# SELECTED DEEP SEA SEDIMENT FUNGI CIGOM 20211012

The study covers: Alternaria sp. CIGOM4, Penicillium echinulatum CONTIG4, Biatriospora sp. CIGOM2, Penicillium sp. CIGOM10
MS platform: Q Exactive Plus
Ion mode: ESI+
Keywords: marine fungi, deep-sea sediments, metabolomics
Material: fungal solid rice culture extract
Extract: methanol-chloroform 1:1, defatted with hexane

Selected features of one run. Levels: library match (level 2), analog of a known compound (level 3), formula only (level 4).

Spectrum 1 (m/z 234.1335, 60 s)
72.045 = 6 <C3H6NO+>, 73.029 = 44 <C3H5O2+>, 88.040 = 10 <C3H6NO2+>, 98.097 = 10 <C6H12N+>, 104.071 = 100 <C4H10NO2+>, 116.107 = 11 <C6H14NO+>, 130.050 = 7 <C5H8NO3+>, 144.102 = 16 <C7H14NO2+>, 184.097 = 8 <C9H14NO3+>, 189.091 = 8, 202.107 = 11 <C9H16NO4+>, 215.052 = 6, 216.123 = 13 <C10H18NO4+>, 234.133 = 9 <C10H20NO5+ (precursor)>
Likely formula C10H19NO5 ([M+H]+, ion C10H20NO5+).
Possible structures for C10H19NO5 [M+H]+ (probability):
- Methyl pantothenate, COC(=O)CCNC(=O)C(O)C(C)(C)CO (0.47)
- something else (0.53)

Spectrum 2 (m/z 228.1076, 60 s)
73.029 = 100 <C3H5O2+>, 86.097 = 17, 91.039 = 70 <C3H7O3+>, 103.039 = 21 <C4H7O3+>, 113.964 = 12, 151.073 = 11, 158.026 = 9, 163.940 = 11, 171.978 = 7, 176.037 = 8, 181.950 = 8, 186.021 = 8, 206.070 = 14, 224.080 = 12
Likely formula C7H14O7 ([M+NH4]+, ion C7H18NO7+).

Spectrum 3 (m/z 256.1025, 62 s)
73.029 = 100 <C3H5O2+>, 84.045 = 26, 87.045 = 11 <C4H7O2+>, 91.039 = 17 <C3H7O3+>, 98.097 = 10, 103.039 = 20 <C4H7O3+>, 121.032 = 68, 136.061 = 17, 151.042 = 26, 163.073 = 9, 172.097 = 49, 204.933 = 9, 232.927 = 20, 250.939 = 12
The ion is C8H18NO8+.

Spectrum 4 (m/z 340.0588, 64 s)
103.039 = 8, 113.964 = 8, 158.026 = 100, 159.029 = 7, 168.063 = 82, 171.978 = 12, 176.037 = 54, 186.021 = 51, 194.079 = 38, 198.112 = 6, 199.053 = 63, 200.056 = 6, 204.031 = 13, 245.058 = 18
Not annotated.

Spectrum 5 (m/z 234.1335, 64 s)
73.029 = 62 <C3H5O2+>, 86.097 = 7 <C5H12N+>, 88.040 = 11 <C3H6NO2+>, 98.097 = 16 <C6H12N+>, 103.039 = 10 <C4H7O3+>, 104.071 = 100 <C4H10NO2+>, 116.107 = 14 <C6H14NO+>, 130.050 = 7 <C5H8NO3+>, 144.102 = 20 <C7H14NO2+>, 184.097 = 7 <C9H14NO3+>, 189.091 = 7, 202.107 = 12 <C9H16NO4+>, 216.123 = 14 <C10H18NO4+>, 234.133 = 10 <C10H20NO5+ (precursor)>
Likely formula C10H19NO5 ([M+H]+, ion C10H20NO5+). Likely class: Carboxylic acids and derivatives.
Possible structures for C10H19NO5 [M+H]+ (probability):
- Methyl pantothenate, COC(=O)CCNC(=O)C(O)C(C)(C)CO (0.47)
- something else (0.53)

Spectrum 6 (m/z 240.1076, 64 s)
73.029 = 46 <C3H5O2+>, 91.039 = 3, 103.039 = 100 <C4H7O3+>, 104.043 = 4, 121.050 = 15 <C4H9O4+>, 234.065 = 4
Likely formula C8H14O7 ([M+NH4]+, ion C8H18NO7+).
Possible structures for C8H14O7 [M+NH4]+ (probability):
- acetyloxymethoxymethoxymethoxymethyl acetate, CC(=O)OCOCOCOCOC(C)=O (0.26)
- O=C(CCO)OCOCOC(=O)CCO (in silico) (0.03)
- O=CC(OCCO)OC(C=O)OCCO (0.03)
- something else (0.68)

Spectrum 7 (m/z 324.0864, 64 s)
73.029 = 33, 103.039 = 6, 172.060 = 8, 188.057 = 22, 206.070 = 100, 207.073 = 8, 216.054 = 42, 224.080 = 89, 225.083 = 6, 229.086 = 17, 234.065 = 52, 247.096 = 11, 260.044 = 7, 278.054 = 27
No confident match or formula.

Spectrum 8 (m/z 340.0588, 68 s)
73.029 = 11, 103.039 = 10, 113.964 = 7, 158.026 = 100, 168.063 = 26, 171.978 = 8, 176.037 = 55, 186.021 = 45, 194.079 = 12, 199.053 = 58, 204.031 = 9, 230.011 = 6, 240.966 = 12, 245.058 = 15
No annotation.

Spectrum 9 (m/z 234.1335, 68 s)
73.029 = 100 <C3H5O2+>, 84.960 = 15, 86.097 = 11 <C5H12N+>, 88.040 = 20 <C3H6NO2+>, 98.060 = 8 <C5H8NO+>, 98.097 = 19 <C6H12N+>, 103.039 = 18 <C4H7O3+>, 104.071 = 55 <C4H10NO2+>, 116.107 = 14 <C6H14NO+>, 144.102 = 26 <C7H14NO2+>, 193.930 = 10, 210.951 = 9, 211.941 = 11, 226.950 = 7
Likely formula C10H19NO5 ([M+H]+, ion C10H20NO5+). Likely class: Carboxylic acids and derivatives.
Possible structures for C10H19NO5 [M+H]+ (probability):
- Methyl pantothenate, COC(=O)CCNC(=O)C(O)C(C)(C)CO (0.47)
- something else (0.53)

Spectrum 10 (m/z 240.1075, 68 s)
73.029 = 49 <C3H5O2+>, 87.045 = 3, 103.039 = 100 <C4H7O3+>, 104.043 = 5, 121.050 = 15 <C4H9O4+>, 212.972 = 4, 226.951 = 6, 234.065 = 3
Likely formula C8H14O7 ([M+NH4]+, ion C8H18NO7+).
Possible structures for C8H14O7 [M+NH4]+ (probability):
- acetyloxymethoxymethoxymethoxymethyl acetate, CC(=O)OCOCOCOCOC(C)=O (0.26)
- O=C(CCO)OCOCOC(=O)CCO (in silico) (0.03)
- O=CC(OCCO)OC(C=O)OCCO (0.03)
- something else (0.68)

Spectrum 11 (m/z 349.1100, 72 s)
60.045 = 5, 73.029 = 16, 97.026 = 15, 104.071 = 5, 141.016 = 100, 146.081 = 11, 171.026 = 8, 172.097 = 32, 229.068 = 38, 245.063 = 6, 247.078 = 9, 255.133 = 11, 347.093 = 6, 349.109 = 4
Unassigned.

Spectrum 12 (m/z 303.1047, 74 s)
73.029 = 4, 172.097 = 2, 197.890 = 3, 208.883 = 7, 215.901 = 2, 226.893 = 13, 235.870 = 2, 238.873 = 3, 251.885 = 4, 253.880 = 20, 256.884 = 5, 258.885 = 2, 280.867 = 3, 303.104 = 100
Unknown.

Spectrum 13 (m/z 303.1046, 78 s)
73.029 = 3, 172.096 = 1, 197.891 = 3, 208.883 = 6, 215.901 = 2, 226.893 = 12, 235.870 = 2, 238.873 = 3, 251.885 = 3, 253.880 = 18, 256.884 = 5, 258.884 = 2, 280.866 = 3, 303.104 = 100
Not annotated.

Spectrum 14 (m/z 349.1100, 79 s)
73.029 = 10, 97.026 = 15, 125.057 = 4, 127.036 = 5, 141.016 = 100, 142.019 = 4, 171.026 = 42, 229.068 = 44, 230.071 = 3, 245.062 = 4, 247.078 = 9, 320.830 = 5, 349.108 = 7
Not annotated.

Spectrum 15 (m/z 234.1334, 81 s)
55.055 = 5 <C4H7+>, 73.029 = 16 <C3H5O2+>, 83.086 = 29 <C6H11+>, 90.019 = 7 <C2H4NO3+>, 116.034 = 7 <C4H6NO3+>, 144.102 = 4, 172.097 = 100 <C8H14NO3+>, 173.100 = 9, 232.097 = 3
Likely formula C10H19NO5 ([M+H]+, ion C10H20NO5+). Likely class: Carboxylic acids and derivatives.

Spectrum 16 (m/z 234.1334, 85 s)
55.055 = 5 <C4H7+>, 73.029 = 20 <C3H5O2+>, 83.086 = 30 <C6H11+>, 84.960 = 4, 90.019 = 7 <C2H4NO3+>, 113.060 = 7 <C6H9O2+>, 116.034 = 8 <C4H6NO3+>, 144.102 = 4 <C7H14NO2+>, 172.097 = 100 <C8H14NO3+>, 173.100 = 8, 188.128 = 7 <C9H18NO3+>
Likely formula C10H19NO5 ([M+H]+, ion C10H20NO5+).

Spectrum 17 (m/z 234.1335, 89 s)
73.029 = 15 <C3H5O2+>, 75.045 = 4, 83.086 = 11 <C6H11+>, 86.097 = 18 <C5H12N+>, 98.097 = 7 <C6H12N+>, 102.055 = 6 <C4H8NO2+>, 113.060 = 6 <C6H9O2+>, 120.066 = 22 <C4H10NO3+>, 144.102 = 4, 170.117 = 4 <C9H16NO2+>, 172.097 = 36 <C8H14NO3+>, 188.128 = 100 <C9H18NO3+>, 189.131 = 9
Likely formula C10H19NO5 ([M+H]+, ion C10H20NO5+).
Possible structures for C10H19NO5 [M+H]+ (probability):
- CCC(C)C(NC(=O)COCCO)C(=O)O (in silico) (0.12)
- something else (0.88)

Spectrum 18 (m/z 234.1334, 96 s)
73.029 = 12 <C3H5O2+>, 75.045 = 4, 83.086 = 3, 86.097 = 18 <C5H12N+>, 98.097 = 6 <C6H12N+>, 102.055 = 6 <C4H8NO2+>, 113.060 = 4, 120.066 = 21 <C4H10NO3+>, 170.117 = 4, 172.097 = 9 <C8H14NO3+>, 188.128 = 100 <C9H18NO3+>, 189.131 = 11
Likely formula C10H19NO5 ([M+H]+, ion C10H20NO5+).
Possible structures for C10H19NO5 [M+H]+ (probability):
- CCC(C)C(NC(=O)COCCO)C(=O)O (in silico) (0.12)
- something else (0.88)

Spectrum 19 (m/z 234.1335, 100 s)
73.029 = 29 <C3H5O2+>, 83.086 = 7 <C6H11+>, 84.960 = 8, 86.097 = 26 <C5H12N+>, 98.097 = 8 <C6H12N+>, 113.060 = 8 <C6H9O2+>, 120.066 = 21 <C4H10NO3+>, 138.055 = 26 <C7H8NO2+>, 139.058 = 6, 144.102 = 6 <C7H14NO2+>, 172.097 = 25 <C8H14NO3+>, 188.128 = 100 <C9H18NO3+>, 189.131 = 9, 210.950 = 8
Likely formula C10H19NO5 ([M+H]+, ion C10H20NO5+).
Possible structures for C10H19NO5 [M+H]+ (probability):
- CCC(C)C(NC(=O)COCCO)C(=O)O (in silico) (0.12)
- something else (0.88)

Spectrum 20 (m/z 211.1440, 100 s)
57.071 = 3 <C4H9+>, 70.066 = 16 <C4H8N+>, 72.082 = 5 <C4H10N+>, 73.029 = 3 <C3H5O2+>, 83.022 = 2, 84.960 = 2, 86.097 = 30 <C5H12N+>, 98.060 = 4 <C5H8NO+>, 112.076 = 5 <C6H10NO+>, 154.050 = 5, 155.154 = 2 <C9H19N2+>, 170.081 = 2, 183.149 = 14 <C10H19N2O+>, 211.144 = 100 <C11H19N2O2+ (precursor)>
The ion is C11H19N2O2+.

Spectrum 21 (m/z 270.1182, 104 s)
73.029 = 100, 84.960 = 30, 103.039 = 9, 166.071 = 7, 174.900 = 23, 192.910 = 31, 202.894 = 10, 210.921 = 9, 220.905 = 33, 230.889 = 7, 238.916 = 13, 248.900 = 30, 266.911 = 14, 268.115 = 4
No confident match or formula.

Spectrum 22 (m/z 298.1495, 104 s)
59.050 = 11 <C3H7O+>, 61.040 = 4, 73.029 = 100 <C3H5O2+>, 74.032 = 3, 77.060 = 11 <C3H9O2+>, 87.045 = 19 <C4H7O2+>, 91.040 = 4 <C3H7O3+>, 103.076 = 28 <C5H11O2+>, 163.096 = 8 <C7H15O4+>, 191.091 = 5 <C8H15O5+>, 232.928 = 4, 253.880 = 6
Likely formula C11H20O8 ([M+NH4]+, ion C11H24NO8+).

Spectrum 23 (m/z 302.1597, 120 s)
69.034 = 81 <C4H5O+>, 73.029 = 20 <C3H5O2+>, 83.050 = 21 <C5H7O+>, 85.029 = 18 <C4H5O2+>, 87.045 = 14 <C4H7O2+>, 111.044 = 31 <C6H7O2+>, 121.065 = 60 <C8H9O+>, 129.055 = 100 <C6H9O3+>, 147.065 = 46 <C6H11O4+>, 165.076 = 46 <C6H13O5+>, 208.883 = 16, 226.893 = 31, 238.873 = 17, 256.884 = 35
Likely formula C14H20O6 ([M+NH4]+, ion C14H24NO6+).
Possible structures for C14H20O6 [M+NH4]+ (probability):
- Cc1ccc(C2OC(CO)C(O)C(C(O)CO)O2)cc1 (0.16)
- Cc1ccc(C2OCC(O)C(C(O)C(O)CO)O2)cc1 (0.12)
- something else (0.72)

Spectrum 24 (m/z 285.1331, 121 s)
57.034 = 7 <C3H5O+>, 61.029 = 9 <C2H5O2+>, 69.034 = 100 <C4H5O+>, 73.029 = 8 <C3H5O2+>, 83.050 = 29 <C5H7O+>, 85.029 = 26 <C4H5O2+>, 87.045 = 13 <C4H7O2+>, 93.070 = 8 <C7H9+>, 99.044 = 9 <C5H7O2+>, 103.039 = 13 <C4H7O3+>, 111.044 = 37 <C6H7O2+>, 121.065 = 53 <C8H9O+>, 129.055 = 49 <C6H9O3+>, 147.065 = 18 <C6H11O4+>
Likely formula C14H20O6 ([M+H]+, ion C14H21O6+).
Possible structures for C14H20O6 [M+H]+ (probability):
- Cc1ccc(C2OCC(O)C(C(O)C(O)CO)O2)cc1 (0.11)
- Cc1ccc(C2OC(CO)C(O)C(C(O)CO)O2)cc1 (0.09)
- OCC(O)C1OCc2ccccc2COC1C(O)CO (0.06)
- something else (0.74)

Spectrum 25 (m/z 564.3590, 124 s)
87.045 = 8 <C4H7O2+>, 89.060 = 100 <C4H9O2+>, 90.064 = 4, 133.086 = 53 <C6H13O3+>, 177.112 = 8 <C8H17O4+>, 184.073 = 17
Tentative: dodecaethylene glycol (C24H50O13, [M+NH4]+), OCCOCCOCCOCCOCCOCCOCCOCCOCCOCCOCCOCCO, or a close isomer.

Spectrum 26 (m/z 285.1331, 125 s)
57.034 = 9 <C3H5O+>, 69.034 = 100 <C4H5O+>, 73.029 = 31 <C3H5O2+>, 83.050 = 33 <C5H7O+>, 85.029 = 24 <C4H5O2+>, 87.045 = 14 <C4H7O2+>, 93.070 = 9 <C7H9+>, 103.039 = 16 <C4H7O3+>, 111.044 = 35 <C6H7O2+>, 121.065 = 50 <C8H9O+>, 129.055 = 49 <C6H9O3+>, 147.065 = 18 <C6H11O4+>, 198.112 = 15, 267.170 = 16
Likely formula C14H20O6 ([M+H]+, ion C14H21O6+).
Possible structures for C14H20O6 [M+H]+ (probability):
- Cc1ccc(C2OCC(O)C(C(O)C(O)CO)O2)cc1 (0.11)
- Cc1ccc(C2OC(CO)C(O)C(C(O)CO)O2)cc1 (0.09)
- OCC(O)C1OCc2ccccc2COC1C(O)CO (0.06)
- something else (0.74)

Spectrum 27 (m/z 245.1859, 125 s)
70.066 = 6 <C4H8N+>, 72.081 = 100 <C4H10N+>, 73.029 = 5 <C3H5O2+>, 86.097 = 41 <C5H12N+>, 113.060 = 7 <C6H9O2+>, 132.102 = 7 <C6H14NO2+>, 146.117 = 71 <C7H16NO2+>, 147.121 = 5, 159.091 = 4, 160.076 = 5, 177.102 = 6, 185.164 = 4 <C10H21N2O+>, 187.086 = 7, 226.894 = 5
Likely formula C12H24N2O3 ([M+H]+, ion C12H25N2O3+). Likely class: Carboxylic acids and derivatives.

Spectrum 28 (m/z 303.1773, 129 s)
70.066 = 5 <C4H8N+>, 73.029 = 13 <C3H5O2+>, 113.060 = 5 <C6H9O2+>, 165.088 = 100, 166.092 = 6, 195.099 = 81, 196.102 = 6, 208.883 = 4, 226.893 = 5, 253.880 = 12, 256.884 = 6
The ion is C11H23N6O4+.

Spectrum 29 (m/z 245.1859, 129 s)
70.066 = 4, 72.081 = 100 <C4H10N+>, 73.029 = 7 <C3H5O2+>, 86.097 = 30 <C5H12N+>, 113.060 = 7 <C6H9O2+>, 128.107 = 5 <C7H14NO+>, 146.117 = 68 <C7H16NO2+>, 147.121 = 5, 172.097 = 4 <C8H14NO3+>, 184.133 = 6 <C10H18NO2+>, 185.165 = 4, 202.107 = 3, 226.144 = 5, 226.893 = 5
Likely formula C12H24N2O3 ([M+H]+, ion C12H25N2O3+).

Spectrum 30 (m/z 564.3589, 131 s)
87.045 = 9 <C4H7O2+>, 89.060 = 100 <C4H9O2+>, 131.070 = 3 <C6H11O3+>, 133.086 = 51 <C6H13O3+>, 134.089 = 3, 177.112 = 9 <C8H17O4+>, 184.073 = 11
Formula C24H50O13, ion [M+NH4]+. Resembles dodecaethylene glycol (OCCOCCOCCOCCOCCOCCOCCOCCOCCOCCOCCOCCO) but not peak for peak; possibly an isomer.

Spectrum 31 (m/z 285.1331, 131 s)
69.034 = 100 <C4H5O+>, 71.050 = 13 <C4H7O+>, 73.029 = 37 <C3H5O2+>, 83.050 = 29 <C5H7O+>, 85.029 = 28 <C4H5O2+>, 87.045 = 15 <C4H7O2+>, 103.039 = 14 <C4H7O3+>, 111.044 = 36 <C6H7O2+>, 113.060 = 14 <C6H9O2+>, 119.049 = 65 <C8H7O+>, 121.065 = 56 <C8H9O+>, 129.055 = 52 <C6H9O3+>, 147.065 = 17 <C6H11O4+>, 198.112 = 23
Likely formula C14H20O6 ([M+H]+, ion C14H21O6+).
Possible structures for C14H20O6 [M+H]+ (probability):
- Cc1ccc(C2OCC(O)C(C(O)C(O)CO)O2)cc1 (0.11)
- Cc1ccc(C2OC(CO)C(O)C(C(O)CO)O2)cc1 (0.09)
- OCC(O)C1OCc2ccccc2COC1C(O)CO (0.06)
- something else (0.74)

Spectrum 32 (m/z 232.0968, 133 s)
73.029 = 13 <C3H5O2+>, 84.960 = 10, 91.055 = 5 <C7H7+>, 105.034 = 100 <C7H5O+>, 106.037 = 7, 112.076 = 9 <C6H10NO+>, 119.049 = 6 <C8H7O+>, 140.070 = 52 <C7H10NO2+>, 144.081 = 9 <C10H10N+>, 171.080 = 7 <C12H11O+>, 192.911 = 7, 214.086 = 8 <C13H12NO2+>, 216.102 = 11, 232.096 = 13 <C13H14NO3+ (precursor)>
The ion is C13H14NO3+.

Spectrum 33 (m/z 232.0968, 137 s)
73.029 = 11 <C3H5O2+>, 84.960 = 6, 91.055 = 5 <C7H7+>, 105.034 = 100 <C7H5O+>, 106.037 = 7, 112.076 = 32 <C6H10NO+>, 119.049 = 6 <C8H7O+>, 138.055 = 9 <C7H8NO2+>, 140.070 = 37 <C7H10NO2+>, 144.081 = 11 <C10H10N+>, 171.080 = 7 <C12H11O+>, 192.911 = 5, 214.086 = 10 <C13H12NO2+>, 232.097 = 14 <C13H14NO3+ (precursor)>
The ion is C13H14NO3+.
